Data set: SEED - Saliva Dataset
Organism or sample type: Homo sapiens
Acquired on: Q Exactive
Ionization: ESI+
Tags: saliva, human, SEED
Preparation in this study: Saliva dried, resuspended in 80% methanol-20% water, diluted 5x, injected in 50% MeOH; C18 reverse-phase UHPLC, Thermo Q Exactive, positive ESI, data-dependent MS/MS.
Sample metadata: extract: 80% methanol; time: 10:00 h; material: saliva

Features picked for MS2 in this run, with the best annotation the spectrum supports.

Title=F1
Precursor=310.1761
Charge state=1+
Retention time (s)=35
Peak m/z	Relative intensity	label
70.0655	100	C4H8N+
98.0602	23	C5H8NO+
116.0707	21	C5H10NO2+ loss of C10H14N2O2
126.0550	29	C6H8NO2+ loss of C9H16N2O2
167.1178	5	C9H15N2O+ loss of C6H9NO3
195.1131	16	C10H15N2O2+ loss of C5H9NO2
213.1235	93	C10H17N2O3+ loss of C5H7NO
214.1273	5
310.1772	35	C15H24N3O4+ (precursor)
Ion formula C15H24N3O4+; adduct and structure open. Likely class: Polypeptides. Estimated probability 1.00.

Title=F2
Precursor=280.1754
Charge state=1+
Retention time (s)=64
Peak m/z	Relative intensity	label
63.8850	6
73.9148	6
76.0362	6
84.9594	6
86.0602	100	C4H8NO+ loss of C8H18O5
87.0441	67	C4H7O2+ loss of C8H19NO4
89.0598	10	C4H9O2+ loss of C8H17NO4
133.0861	6	C6H13O3+ loss of C6H13NO3
280.1757	61	C12H26NO6+ (precursor)
C12H26NO6+; most likely C12H25NO6 as [M+H]+. No structure assigned. Estimated probability 0.94.
Possible structures for C12H25NO6 [M+H]+ (probability): 36% NCCCC(=O)OCCOCCOCCOCCO | 8% CC(=O)NCCOCCOCCOCCOCCO (in silico) | 5% 4-[2-[2-[2-(2-hydroxyethoxy)ethoxy]ethoxy]ethoxy]butanamide, NC(=O)CCCOCCOCCOCCOCCO | 51% other

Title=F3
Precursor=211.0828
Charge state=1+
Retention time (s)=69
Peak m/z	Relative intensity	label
84.9600	8
111.0192	13	C4H3N2O2+ loss of C4H8N2O
124.0508	13	C5H6N3O+ loss of C3H5NO2
137.0591	8
138.0664	10	C6H8N3O+ loss of C2H3NO2
179.0566	8	C7H7N4O2+ loss of CH4O
180.0644	100	C7H8N4O2+•
181.0720	15	C7H9N4O2+ loss of CH2O
211.0818	43	C8H11N4O3+ (precursor)
C8H11N4O3+; most likely C8H10N4O3 as [M+H]+. No structure assigned. Likely class: Imidazopyrimidines. Estimated probability 0.87.
Possible structures for C8H10N4O3 [M+H]+ (probability): 15% COn1c(=O)c2c(ncn2C)n(C)c1=O (in silico) | 7% 1-methoxy-3,8-dimethyl-7H-purine-2,6-dione, COn1c(=O)c2[nH]c(C)nc2n(C)c1=O | 5% 6-methoxy-1,4-dimethylpyrazolo[4,5-d]pyrimidine-5,7-dione, COn1c(=O)c2c(cnn2C)n(C)c1=O | 73% other

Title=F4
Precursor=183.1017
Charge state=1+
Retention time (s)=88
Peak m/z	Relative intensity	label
99.0442	100	C5H7O2+ loss of C5H8O
123.0807	20	C8H11O+ loss of C2H4O2
125.0237	23	C6H5O3+ loss of C4H10
127.0756	20	C7H11O2+ loss of C3H4O
137.0600	17	C8H9O2+ loss of C2H6O
155.1065	28	C9H15O2+ loss of CO
155.9748	21
165.0549	29
165.0917	19	C10H13O2+ loss of H2O
183.1008	42	C10H15O3+ (precursor)
C10H15O3+; most likely C10H14O3 as [M+H]+. No structure assigned. Estimated probability 0.82.

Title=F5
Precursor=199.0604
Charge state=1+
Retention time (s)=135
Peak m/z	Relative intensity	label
74.0967	35
95.0493	25	C6H7O+ loss of C3H4O4
100.0757	10
123.0441	14	C7H7O2+ loss of C2H4O3
140.0470	100	C7H8O3+•
155.0703	20	C8H11O3+ loss of CO2
176.9806	13
Neutral formula C9H10O5 ([M+H]+); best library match Syringic acid, SMILES COc1cc(C(=O)O)cc(OC)c1O.

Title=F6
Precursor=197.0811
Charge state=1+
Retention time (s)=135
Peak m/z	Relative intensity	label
111.0443	21	C6H7O2+ loss of C4H6O2
123.0443	5
127.0390	6
137.0599	5
139.0392	61	C7H7O3+ loss of C3H6O
151.0393	13
151.0760	8	C9H11O2+ loss of CH2O2
174.9852	3
179.0705	37	C10H11O3+ loss of H2O
197.0811	100	C10H13O4+ (precursor)
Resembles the [M+H-H2O]+ spectrum of 3,4-Dihydroxymandelic acid (O=C(O)C(O)c1ccc(O)c(O)c1, m/z 167.0339); the precursor differs by +C2H6. Ion formula C10H13O4+. The scaffold is a hypothesis.

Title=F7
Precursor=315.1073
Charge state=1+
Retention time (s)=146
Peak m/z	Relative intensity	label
59.0497	6	C3H7O+
73.0288	19	C3H5O2+
102.0915	7
153.0549	100	C8H9O3+ loss of C6H10O5
181.0498	24	C9H9O4+ loss of C5H10O4
197.0809	18	C10H13O4+ loss of C4H6O4
223.0598	8	C11H11O5+ loss of C3H8O3
225.0759	16	C11H13O5+ loss of C3H6O3
269.0668	7	C12H13O7+ loss of C2H6O
269.1023	33	C13H17O6+ loss of CH2O2
Ion formula probably C14H19O8+. Estimated probability 0.70.

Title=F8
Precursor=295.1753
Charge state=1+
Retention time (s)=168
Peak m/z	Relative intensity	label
87.0443	100	C4H7O2+
89.0598	12	C4H9O2+
101.0599	18	C5H9O2+ loss of C8H18O5
133.0861	4	C6H13O3+ loss of C7H14O4
C13H27O7+; most likely C13H26O7 as [M+H]+. No structure assigned. Estimated probability 0.94.
